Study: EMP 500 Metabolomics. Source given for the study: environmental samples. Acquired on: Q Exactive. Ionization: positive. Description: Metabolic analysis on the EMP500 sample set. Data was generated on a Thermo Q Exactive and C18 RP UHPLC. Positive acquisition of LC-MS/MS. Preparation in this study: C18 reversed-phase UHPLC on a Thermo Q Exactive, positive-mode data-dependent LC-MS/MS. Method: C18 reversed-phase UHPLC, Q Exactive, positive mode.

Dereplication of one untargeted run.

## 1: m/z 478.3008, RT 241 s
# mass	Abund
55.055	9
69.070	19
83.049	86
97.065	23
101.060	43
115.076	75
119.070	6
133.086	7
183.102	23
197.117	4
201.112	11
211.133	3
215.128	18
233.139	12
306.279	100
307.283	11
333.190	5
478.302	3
Ion formula C23H44NO9+; adduct and structure open.
Peak assignments: m/z 55.055 C4H7+; m/z 69.070 C5H9+; m/z 83.049 C5H7O+; m/z 97.065 C6H9O+; m/z 101.060 C5H9O2+; m/z 115.076 C6H11O2+; m/z 119.070 C5H11O3+; m/z 133.086 C6H13O3+; m/z 183.102 C10H15O3+; m/z 197.117 C11H17O3+; m/z 201.112 C10H17O4+; m/z 215.128 C11H19O4+; m/z 233.139 C11H21O5+; m/z 306.279 C20H36NO+; m/z 333.190 C16H29O7+; m/z 478.302 C23H44NO9+ (precursor)

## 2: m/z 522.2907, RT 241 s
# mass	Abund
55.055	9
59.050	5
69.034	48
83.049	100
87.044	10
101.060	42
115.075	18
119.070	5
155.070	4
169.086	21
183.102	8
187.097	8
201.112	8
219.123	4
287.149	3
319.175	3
Likely formula C24H40O11 ([M+NH4]+, ion C24H44NO11+). Likely class: Carboxylic acids and derivatives.
Peak assignments: m/z 55.055 C4H7+; m/z 59.050 C3H7O+; m/z 69.034 C4H5O+; m/z 83.049 C5H7O+; m/z 87.044 C4H7O2+; m/z 101.060 C5H9O2+; m/z 115.075 C6H11O2+; m/z 119.070 C5H11O3+; m/z 169.086 C9H13O3+; m/z 183.102 C10H15O3+; m/z 187.097 C9H15O4+; m/z 201.112 C10H17O4+

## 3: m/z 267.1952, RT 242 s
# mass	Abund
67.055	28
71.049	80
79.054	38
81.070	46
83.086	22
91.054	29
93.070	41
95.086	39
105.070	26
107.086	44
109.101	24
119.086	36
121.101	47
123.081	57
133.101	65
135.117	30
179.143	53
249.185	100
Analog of FA 18:3;O; mass difference -28.0313, -C2H4. That gives C16H26O3 ([M+H]+). Most simply C2H4 fewer (chain two carbons shorter), position undetermined. Treat the relationship as a lead only.
Peak assignments: m/z 67.055 C5H7+; m/z 71.049 C4H7O+; m/z 79.054 C6H7+; m/z 81.070 C6H9+; m/z 83.086 C6H11+; m/z 91.054 C7H7+; m/z 93.070 C7H9+; m/z 95.086 C7H11+; m/z 105.070 C8H9+; m/z 107.086 C8H11+; m/z 109.101 C8H13+; m/z 119.086 C9H11+; m/z 121.101 C9H13+; m/z 123.081 C8H11O+; m/z 133.101 C10H13+; m/z 135.117 C10H15+; m/z 179.143 C12H19O+; m/z 249.185 C16H25O2+

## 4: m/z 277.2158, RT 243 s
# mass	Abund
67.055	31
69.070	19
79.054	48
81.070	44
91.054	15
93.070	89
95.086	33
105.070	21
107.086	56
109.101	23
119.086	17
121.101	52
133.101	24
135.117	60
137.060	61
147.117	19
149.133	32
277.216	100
Ion formula C18H29O2+; adduct and structure open. Likely class: Fatty Acyls.
Peak assignments: m/z 67.055 C5H7+; m/z 69.070 C5H9+; m/z 79.054 C6H7+; m/z 81.070 C6H9+; m/z 91.054 C7H7+; m/z 93.070 C7H9+; m/z 95.086 C7H11+; m/z 105.070 C8H9+; m/z 107.086 C8H11+; m/z 109.101 C8H13+; m/z 119.086 C9H11+; m/z 121.101 C9H13+; m/z 133.101 C10H13+; m/z 135.117 C10H15+; m/z 137.060 C8H9O2+; m/z 147.117 C11H15+; m/z 149.133 C11H17+; m/z 277.216 C18H29O2+ (precursor)

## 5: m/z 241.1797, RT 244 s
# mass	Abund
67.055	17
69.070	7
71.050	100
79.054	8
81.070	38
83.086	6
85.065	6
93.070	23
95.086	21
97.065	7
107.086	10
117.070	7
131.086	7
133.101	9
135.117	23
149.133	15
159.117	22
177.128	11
Ion formula C14H25O3+; adduct and structure open.
Peak assignments: m/z 67.055 C5H7+; m/z 69.070 C5H9+; m/z 71.050 C4H7O+; m/z 79.054 C6H7+; m/z 81.070 C6H9+; m/z 83.086 C6H11+; m/z 85.065 C5H9O+; m/z 93.070 C7H9+; m/z 95.086 C7H11+; m/z 97.065 C6H9O+; m/z 107.086 C8H11+; m/z 117.070 C9H9+; m/z 131.086 C10H11+; m/z 135.117 C10H15+; m/z 149.133 C11H17+; m/z 159.117 C12H15+; m/z 177.128 C12H17O+

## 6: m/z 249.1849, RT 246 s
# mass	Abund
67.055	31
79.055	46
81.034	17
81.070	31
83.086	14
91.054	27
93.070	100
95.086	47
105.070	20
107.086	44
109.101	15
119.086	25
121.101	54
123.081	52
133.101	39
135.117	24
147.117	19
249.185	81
Ion formula C16H25O2+; adduct and structure open.
Peak assignments: m/z 67.055 C5H7+; m/z 79.055 C6H7+; m/z 81.034 C5H5O+; m/z 81.070 C6H9+; m/z 83.086 C6H11+; m/z 91.054 C7H7+; m/z 93.070 C7H9+; m/z 95.086 C7H11+; m/z 105.070 C8H9+; m/z 107.086 C8H11+; m/z 109.101 C8H13+; m/z 119.086 C9H11+; m/z 121.101 C9H13+; m/z 123.081 C8H11O+; m/z 133.101 C10H13+; m/z 135.117 C10H15+; m/z 147.117 C11H15+; m/z 249.185 C16H25O2+ (precursor)

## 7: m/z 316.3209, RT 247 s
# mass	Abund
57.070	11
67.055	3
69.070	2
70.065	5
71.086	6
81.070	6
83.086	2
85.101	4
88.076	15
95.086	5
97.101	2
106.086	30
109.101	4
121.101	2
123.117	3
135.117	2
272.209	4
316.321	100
Ion formula C19H42NO2+; adduct and structure open. Likely class: Fatty Acyls.
Peak assignments: m/z 57.070 C4H9+; m/z 67.055 C5H7+; m/z 69.070 C5H9+; m/z 71.086 C5H11+; m/z 81.070 C6H9+; m/z 83.086 C6H11+; m/z 85.101 C6H13+; m/z 95.086 C7H11+; m/z 97.101 C7H13+; m/z 109.101 C8H13+; m/z 121.101 C9H13+; m/z 123.117 C9H15+; m/z 135.117 C10H15+; m/z 316.321 C19H42NO2+ (precursor)

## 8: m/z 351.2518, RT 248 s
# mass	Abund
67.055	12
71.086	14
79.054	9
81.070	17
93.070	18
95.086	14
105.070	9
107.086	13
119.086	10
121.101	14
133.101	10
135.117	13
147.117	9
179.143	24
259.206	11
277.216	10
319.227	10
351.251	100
Ion formula C21H35O4+; adduct and structure open.
Peak assignments: m/z 67.055 C5H7+; m/z 71.086 C5H11+; m/z 79.054 C6H7+; m/z 81.070 C6H9+; m/z 93.070 C7H9+; m/z 95.086 C7H11+; m/z 105.070 C8H9+; m/z 107.086 C8H11+; m/z 119.086 C9H11+; m/z 121.101 C9H13+; m/z 133.101 C10H13+; m/z 135.117 C10H15+; m/z 147.117 C11H15+; m/z 179.143 C12H19O+; m/z 259.206 C18H27O+; m/z 277.216 C18H29O2+; m/z 319.227 C20H31O3+; m/z 351.251 C21H35O4+ (precursor)

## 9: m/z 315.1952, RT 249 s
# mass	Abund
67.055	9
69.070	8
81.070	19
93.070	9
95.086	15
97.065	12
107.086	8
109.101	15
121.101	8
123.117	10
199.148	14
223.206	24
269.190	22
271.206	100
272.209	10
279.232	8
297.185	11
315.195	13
Ion formula C20H27O3+; adduct and structure open.
Peak assignments: m/z 67.055 C5H7+; m/z 69.070 C5H9+; m/z 81.070 C6H9+; m/z 93.070 C7H9+; m/z 95.086 C7H11+; m/z 97.065 C6H9O+; m/z 107.086 C8H11+; m/z 109.101 C8H13+; m/z 121.101 C9H13+; m/z 123.117 C9H15+; m/z 199.148 C15H19+; m/z 269.190 C19H25O+; m/z 271.206 C19H27O+; m/z 297.185 C20H25O2+; m/z 315.195 C20H27O3+ (precursor)

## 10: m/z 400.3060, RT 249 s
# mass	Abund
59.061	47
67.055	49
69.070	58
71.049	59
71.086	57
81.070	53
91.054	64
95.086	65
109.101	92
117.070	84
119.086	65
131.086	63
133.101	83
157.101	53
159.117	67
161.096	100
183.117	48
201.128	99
Ion formula C22H42NO5+; adduct and structure open. Likely class: Fatty Acyls.
Peak assignments: m/z 67.055 C5H7+; m/z 69.070 C5H9+; m/z 71.049 C4H7O+; m/z 71.086 C5H11+; m/z 81.070 C6H9+; m/z 91.054 C7H7+; m/z 95.086 C7H11+; m/z 109.101 C8H13+; m/z 117.070 C9H9+; m/z 119.086 C9H11+; m/z 131.086 C10H11+; m/z 133.101 C10H13+; m/z 157.101 C12H13+; m/z 159.117 C12H15+; m/z 161.096 C11H13O+; m/z 183.117 C14H15+; m/z 201.128 C14H17O+

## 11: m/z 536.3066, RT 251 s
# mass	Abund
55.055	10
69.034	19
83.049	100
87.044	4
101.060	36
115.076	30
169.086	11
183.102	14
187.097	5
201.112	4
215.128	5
Likely formula C25H42O11 ([M+NH4]+, ion C25H46NO11+). Likely class: Carboxylic acids and derivatives.
Peak assignments: m/z 55.055 C4H7+; m/z 69.034 C4H5O+; m/z 83.049 C5H7O+; m/z 87.044 C4H7O2+; m/z 101.060 C5H9O2+; m/z 115.076 C6H11O2+; m/z 169.086 C9H13O3+; m/z 183.102 C10H15O3+; m/z 187.097 C9H15O4+; m/z 215.128 C11H19O4+

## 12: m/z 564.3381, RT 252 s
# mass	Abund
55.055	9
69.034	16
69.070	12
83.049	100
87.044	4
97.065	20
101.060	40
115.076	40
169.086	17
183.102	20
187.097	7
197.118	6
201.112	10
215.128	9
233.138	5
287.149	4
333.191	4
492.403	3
Likely formula C27H46O11 ([M+NH4]+, ion C27H50NO11+). Likely class: Carboxylic acids and derivatives.
Peak assignments: m/z 55.055 C4H7+; m/z 69.034 C4H5O+; m/z 69.070 C5H9+; m/z 83.049 C5H7O+; m/z 97.065 C6H9O+; m/z 101.060 C5H9O2+; m/z 115.076 C6H11O2+; m/z 169.086 C9H13O3+; m/z 183.102 C10H15O3+; m/z 187.097 C9H15O4+; m/z 197.118 C11H17O3+; m/z 201.112 C10H17O4+; m/z 215.128 C11H19O4+; m/z 233.138 C11H21O5+; m/z 287.149 C14H23O6+

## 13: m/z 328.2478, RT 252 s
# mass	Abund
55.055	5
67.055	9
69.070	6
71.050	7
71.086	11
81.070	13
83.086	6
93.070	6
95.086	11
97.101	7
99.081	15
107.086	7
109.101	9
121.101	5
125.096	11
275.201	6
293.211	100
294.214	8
Likely formula C18H30O4 ([M+NH4]+, ion C18H34NO4+).
Peak assignments: m/z 55.055 C4H7+; m/z 67.055 C5H7+; m/z 69.070 C5H9+; m/z 71.050 C4H7O+; m/z 71.086 C5H11+; m/z 81.070 C6H9+; m/z 83.086 C6H11+; m/z 93.070 C7H9+; m/z 95.086 C7H11+; m/z 97.101 C7H13+; m/z 99.081 C6H11O+; m/z 107.086 C8H11+; m/z 109.101 C8H13+; m/z 121.101 C9H13+; m/z 125.096 C8H13O+; m/z 275.201 C18H27O2+; m/z 293.211 C18H29O3+

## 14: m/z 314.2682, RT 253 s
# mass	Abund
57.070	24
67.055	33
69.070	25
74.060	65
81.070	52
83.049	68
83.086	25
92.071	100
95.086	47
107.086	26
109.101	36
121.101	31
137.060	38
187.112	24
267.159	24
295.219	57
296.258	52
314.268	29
Ion formula C18H36NO3+; adduct and structure open.
Peak assignments: m/z 57.070 C4H9+; m/z 67.055 C5H7+; m/z 69.070 C5H9+; m/z 74.060 C3H8NO+; m/z 81.070 C6H9+; m/z 83.049 C5H7O+; m/z 83.086 C6H11+; m/z 92.071 C3H10NO2+; m/z 95.086 C7H11+; m/z 107.086 C8H11+; m/z 109.101 C8H13+; m/z 121.101 C9H13+; m/z 137.060 C8H9O2+; m/z 296.258 C18H34NO2+; m/z 314.268 C18H36NO3+ (precursor)

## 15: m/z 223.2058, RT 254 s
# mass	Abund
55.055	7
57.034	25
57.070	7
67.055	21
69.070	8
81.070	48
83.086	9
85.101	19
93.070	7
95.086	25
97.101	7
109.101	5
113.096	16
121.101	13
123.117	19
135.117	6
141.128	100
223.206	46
Ion formula C15H27O+; adduct and structure open.
Peak assignments: m/z 55.055 C4H7+; m/z 57.034 C3H5O+; m/z 57.070 C4H9+; m/z 67.055 C5H7+; m/z 69.070 C5H9+; m/z 81.070 C6H9+; m/z 83.086 C6H11+; m/z 85.101 C6H13+; m/z 93.070 C7H9+; m/z 95.086 C7H11+; m/z 97.101 C7H13+; m/z 109.101 C8H13+; m/z 113.096 C7H13O+; m/z 121.101 C9H13+; m/z 123.117 C9H15+; m/z 135.117 C10H15+; m/z 141.128 C9H17O+; m/z 223.206 C15H27O+ (precursor)

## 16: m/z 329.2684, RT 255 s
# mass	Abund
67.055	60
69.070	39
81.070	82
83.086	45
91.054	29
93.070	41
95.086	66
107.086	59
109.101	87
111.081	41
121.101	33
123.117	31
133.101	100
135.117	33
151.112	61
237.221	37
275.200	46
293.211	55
Likely formula C19H36O4 ([M+H]+, ion C19H37O4+).
Peak assignments: m/z 67.055 C5H7+; m/z 69.070 C5H9+; m/z 81.070 C6H9+; m/z 83.086 C6H11+; m/z 91.054 C7H7+; m/z 93.070 C7H9+; m/z 95.086 C7H11+; m/z 107.086 C8H11+; m/z 109.101 C8H13+; m/z 111.081 C7H11O+; m/z 121.101 C9H13+; m/z 123.117 C9H15+; m/z 133.101 C10H13+; m/z 135.117 C10H15+; m/z 151.112 C10H15O+; m/z 237.221 C16H29O+

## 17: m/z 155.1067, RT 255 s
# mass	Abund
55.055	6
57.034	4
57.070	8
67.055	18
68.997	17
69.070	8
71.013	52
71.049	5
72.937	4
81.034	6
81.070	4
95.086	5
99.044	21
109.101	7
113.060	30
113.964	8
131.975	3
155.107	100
Likely formula C9H14O2 ([M+H]+, ion C9H15O2+).
Peak assignments: m/z 55.055 C4H7+; m/z 57.034 C3H5O+; m/z 57.070 C4H9+; m/z 67.055 C5H7+; m/z 68.997 C3HO2+; m/z 69.070 C5H9+; m/z 71.013 C3H3O2+; m/z 71.049 C4H7O+; m/z 81.034 C5H5O+; m/z 81.070 C6H9+; m/z 95.086 C7H11+; m/z 99.044 C5H7O2+; m/z 109.101 C8H13+; m/z 113.060 C6H9O2+; m/z 155.107 C9H15O2+ (precursor)

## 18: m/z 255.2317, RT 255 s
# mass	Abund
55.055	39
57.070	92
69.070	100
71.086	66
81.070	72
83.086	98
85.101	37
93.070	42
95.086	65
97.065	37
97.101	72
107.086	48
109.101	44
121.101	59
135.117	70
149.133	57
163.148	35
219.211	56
Ion formula C16H31O2+; adduct and structure open. Likely class: Fatty Acyls.
Peak assignments: m/z 55.055 C4H7+; m/z 57.070 C4H9+; m/z 69.070 C5H9+; m/z 71.086 C5H11+; m/z 81.070 C6H9+; m/z 83.086 C6H11+; m/z 85.101 C6H13+; m/z 93.070 C7H9+; m/z 95.086 C7H11+; m/z 97.065 C6H9O+; m/z 97.101 C7H13+; m/z 107.086 C8H11+; m/z 109.101 C8H13+; m/z 121.101 C9H13+; m/z 135.117 C10H15+; m/z 219.211 C16H27+

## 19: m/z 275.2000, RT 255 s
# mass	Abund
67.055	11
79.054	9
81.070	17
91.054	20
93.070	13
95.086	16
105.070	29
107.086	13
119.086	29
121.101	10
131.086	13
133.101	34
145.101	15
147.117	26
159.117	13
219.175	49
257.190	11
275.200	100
Ion formula C18H27O2+; adduct and structure open. Likely class: Fatty Acyls. Possibly an in-source product of 16.
Peak assignments: m/z 67.055 C5H7+; m/z 79.054 C6H7+; m/z 81.070 C6H9+; m/z 91.054 C7H7+; m/z 93.070 C7H9+; m/z 95.086 C7H11+; m/z 105.070 C8H9+; m/z 107.086 C8H11+; m/z 119.086 C9H11+; m/z 121.101 C9H13+; m/z 131.086 C10H11+; m/z 133.101 C10H13+; m/z 145.101 C11H13+; m/z 147.117 C11H15+; m/z 159.117 C12H15+; m/z 219.175 C15H23O+; m/z 257.190 C18H25O+; m/z 275.200 C18H27O2+ (precursor)

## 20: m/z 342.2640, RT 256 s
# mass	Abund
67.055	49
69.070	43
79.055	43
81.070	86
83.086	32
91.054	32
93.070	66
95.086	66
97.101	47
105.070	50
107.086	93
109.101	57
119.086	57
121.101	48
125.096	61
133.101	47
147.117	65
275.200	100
Ion formula C19H36NO4+; adduct and structure open.
Peak assignments: m/z 67.055 C5H7+; m/z 69.070 C5H9+; m/z 79.055 C6H7+; m/z 81.070 C6H9+; m/z 83.086 C6H11+; m/z 91.054 C7H7+; m/z 93.070 C7H9+; m/z 95.086 C7H11+; m/z 97.101 C7H13+; m/z 105.070 C8H9+; m/z 107.086 C8H11+; m/z 109.101 C8H13+; m/z 119.086 C9H11+; m/z 121.101 C9H13+; m/z 125.096 C8H13O+; m/z 133.101 C10H13+; m/z 147.117 C11H15+; m/z 275.200 C18H27O2+

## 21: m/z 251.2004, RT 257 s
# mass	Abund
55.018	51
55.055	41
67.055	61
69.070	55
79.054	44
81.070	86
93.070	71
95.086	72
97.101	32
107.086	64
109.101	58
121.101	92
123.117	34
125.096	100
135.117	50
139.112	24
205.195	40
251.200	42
Ion formula C16H27O2+; adduct and structure open.
Peak assignments: m/z 55.018 C3H3O+; m/z 55.055 C4H7+; m/z 67.055 C5H7+; m/z 69.070 C5H9+; m/z 79.054 C6H7+; m/z 81.070 C6H9+; m/z 93.070 C7H9+; m/z 95.086 C7H11+; m/z 97.101 C7H13+; m/z 107.086 C8H11+; m/z 109.101 C8H13+; m/z 121.101 C9H13+; m/z 123.117 C9H15+; m/z 125.096 C8H13O+; m/z 135.117 C10H15+; m/z 139.112 C9H15O+; m/z 205.195 C15H25+; m/z 251.200 C16H27O2+ (precursor)

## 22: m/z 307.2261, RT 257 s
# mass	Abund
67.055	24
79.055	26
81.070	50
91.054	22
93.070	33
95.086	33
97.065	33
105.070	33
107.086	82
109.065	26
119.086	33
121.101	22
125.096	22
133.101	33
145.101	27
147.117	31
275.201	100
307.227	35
Ion formula C19H31O3+; adduct and structure open.
Peak assignments: m/z 67.055 C5H7+; m/z 79.055 C6H7+; m/z 81.070 C6H9+; m/z 91.054 C7H7+; m/z 93.070 C7H9+; m/z 95.086 C7H11+; m/z 97.065 C6H9O+; m/z 105.070 C8H9+; m/z 107.086 C8H11+; m/z 109.065 C7H9O+; m/z 119.086 C9H11+; m/z 121.101 C9H13+; m/z 125.096 C8H13O+; m/z 133.101 C10H13+; m/z 145.101 C11H13+; m/z 147.117 C11H15+; m/z 275.201 C18H27O2+; m/z 307.227 C19H31O3+ (precursor)

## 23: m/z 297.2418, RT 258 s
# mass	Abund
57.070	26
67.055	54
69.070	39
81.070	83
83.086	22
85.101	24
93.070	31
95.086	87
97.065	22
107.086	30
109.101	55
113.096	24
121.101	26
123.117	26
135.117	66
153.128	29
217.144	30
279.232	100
Ion formula C18H33O3+; adduct and structure open.
Peak assignments: m/z 57.070 C4H9+; m/z 67.055 C5H7+; m/z 69.070 C5H9+; m/z 81.070 C6H9+; m/z 83.086 C6H11+; m/z 85.101 C6H13+; m/z 93.070 C7H9+; m/z 95.086 C7H11+; m/z 97.065 C6H9O+; m/z 107.086 C8H11+; m/z 109.101 C8H13+; m/z 113.096 C7H13O+; m/z 121.101 C9H13+; m/z 123.117 C9H15+; m/z 135.117 C10H15+; m/z 153.128 C10H17O+; m/z 279.232 C18H31O2+

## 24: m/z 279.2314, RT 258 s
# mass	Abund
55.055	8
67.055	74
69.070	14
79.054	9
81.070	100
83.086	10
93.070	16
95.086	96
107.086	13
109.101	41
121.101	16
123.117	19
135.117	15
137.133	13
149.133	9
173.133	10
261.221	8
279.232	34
Ion formula C18H31O2+; adduct and structure open. Likely class: Fatty Acyls.
Peak assignments: m/z 55.055 C4H7+; m/z 67.055 C5H7+; m/z 69.070 C5H9+; m/z 79.054 C6H7+; m/z 81.070 C6H9+; m/z 83.086 C6H11+; m/z 93.070 C7H9+; m/z 95.086 C7H11+; m/z 107.086 C8H11+; m/z 109.101 C8H13+; m/z 121.101 C9H13+; m/z 123.117 C9H15+; m/z 135.117 C10H15+; m/z 137.133 C10H17+; m/z 149.133 C11H17+; m/z 261.221 C18H29O+; m/z 279.232 C18H31O2+ (precursor)

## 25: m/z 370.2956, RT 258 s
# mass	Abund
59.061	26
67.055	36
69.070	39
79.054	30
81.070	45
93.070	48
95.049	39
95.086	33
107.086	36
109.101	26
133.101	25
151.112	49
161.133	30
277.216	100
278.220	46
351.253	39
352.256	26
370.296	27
Ion formula C21H40NO4+; adduct and structure open.
Peak assignments: m/z 67.055 C5H7+; m/z 69.070 C5H9+; m/z 79.054 C6H7+; m/z 81.070 C6H9+; m/z 93.070 C7H9+; m/z 95.049 C6H7O+; m/z 95.086 C7H11+; m/z 107.086 C8H11+; m/z 109.101 C8H13+; m/z 133.101 C10H13+; m/z 151.112 C10H15O+; m/z 161.133 C12H17+; m/z 277.216 C18H29O2+; m/z 370.296 C21H40NO4+ (precursor)

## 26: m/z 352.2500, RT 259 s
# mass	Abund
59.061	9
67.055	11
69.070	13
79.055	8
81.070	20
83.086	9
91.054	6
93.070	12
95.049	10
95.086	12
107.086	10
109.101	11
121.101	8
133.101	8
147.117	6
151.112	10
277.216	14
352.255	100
Ion formula probably C20H34NO4+. May be an in-source fragment.
Peak assignments: m/z 67.055 C5H7+; m/z 69.070 C5H9+; m/z 79.055 C6H7+; m/z 81.070 C6H9+; m/z 83.086 C6H11+; m/z 91.054 C7H7+; m/z 93.070 C7H9+; m/z 95.049 C6H7O+; m/z 95.086 C7H11+; m/z 107.086 C8H11+; m/z 109.101 C8H13+; m/z 121.101 C9H13+; m/z 133.101 C10H13+; m/z 147.117 C11H15+; m/z 151.112 C10H15O+; m/z 277.216 C18H29O2+

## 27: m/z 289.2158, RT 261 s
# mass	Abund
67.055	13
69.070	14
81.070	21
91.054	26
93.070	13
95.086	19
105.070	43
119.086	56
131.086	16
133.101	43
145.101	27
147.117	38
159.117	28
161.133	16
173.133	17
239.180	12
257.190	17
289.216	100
Ion formula C19H29O2+; adduct and structure open.
Peak assignments: m/z 67.055 C5H7+; m/z 69.070 C5H9+; m/z 81.070 C6H9+; m/z 91.054 C7H7+; m/z 93.070 C7H9+; m/z 95.086 C7H11+; m/z 105.070 C8H9+; m/z 119.086 C9H11+; m/z 131.086 C10H11+; m/z 133.101 C10H13+; m/z 145.101 C11H13+; m/z 147.117 C11H15+; m/z 159.117 C12H15+; m/z 161.133 C12H17+; m/z 173.133 C13H17+; m/z 239.180 C18H23+; m/z 257.190 C18H25O+; m/z 289.216 C19H29O2+ (precursor)

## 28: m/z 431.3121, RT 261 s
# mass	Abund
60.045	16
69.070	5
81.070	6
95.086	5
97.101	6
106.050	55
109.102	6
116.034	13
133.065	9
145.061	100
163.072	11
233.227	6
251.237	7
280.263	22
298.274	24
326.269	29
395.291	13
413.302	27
Likely formula C22H42N2O6 ([M+H]+, ion C22H43N2O6+). Likely class: Carboxylic acids and derivatives.
Peak assignments: m/z 60.045 C2H6NO+; m/z 69.070 C5H9+; m/z 81.070 C6H9+; m/z 95.086 C7H11+; m/z 97.101 C7H13+; m/z 106.050 C3H8NO3+; m/z 109.102 C8H13+; m/z 116.034 C4H6NO3+; m/z 133.065 C9H9O+; m/z 145.061 C5H9N2O3+; m/z 163.072 C5H11N2O4+; m/z 233.227 C17H29+; m/z 251.237 C17H31O+; m/z 280.263 C18H34NO+; m/z 298.274 C18H36NO2+; m/z 326.269 C19H36NO3+; m/z 395.291 C22H39N2O4+; m/z 413.302 C22H41N2O5+
Ranked candidates for C22H42N2O6 [M+H]+: 0.30 N-3-hydroxy-13-methyl-hexadecanoyl glycyl-serine, CC(C)CCCCCCCCCCCC(O)CC(=O)NCC(=O)NC(CO)C(=O)O; 0.03 CCCCCCCCCCCCCCC(O)CC(=O)NCC(=O)NC(CO)C(=O)O (in silico); 0.03 CCCC(C)CCCCCCCCCC(O)CC(=O)NCC(=O)NC(CO)C(=O)O; 0.64 none of these

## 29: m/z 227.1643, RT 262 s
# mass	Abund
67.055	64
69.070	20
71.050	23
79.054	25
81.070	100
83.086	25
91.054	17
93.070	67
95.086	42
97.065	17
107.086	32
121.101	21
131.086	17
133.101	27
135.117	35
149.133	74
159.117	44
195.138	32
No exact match. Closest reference: Dodecanedioic acid, O=C(O)CCCCCCCCCCC(=O)O ([M+H-H2O]+ 213.1485), shifted by +14.0157 (+CH2). That gives C13H23O3+. Treat the relationship as a lead only.
Peak assignments: m/z 67.055 C5H7+; m/z 69.070 C5H9+; m/z 71.050 C4H7O+; m/z 79.054 C6H7+; m/z 81.070 C6H9+; m/z 83.086 C6H11+; m/z 91.054 C7H7+; m/z 93.070 C7H9+; m/z 95.086 C7H11+; m/z 97.065 C6H9O+; m/z 107.086 C8H11+; m/z 121.101 C9H13+; m/z 131.086 C10H11+; m/z 133.101 C10H13+; m/z 135.117 C10H15+; m/z 149.133 C11H17+; m/z 159.117 C12H15+
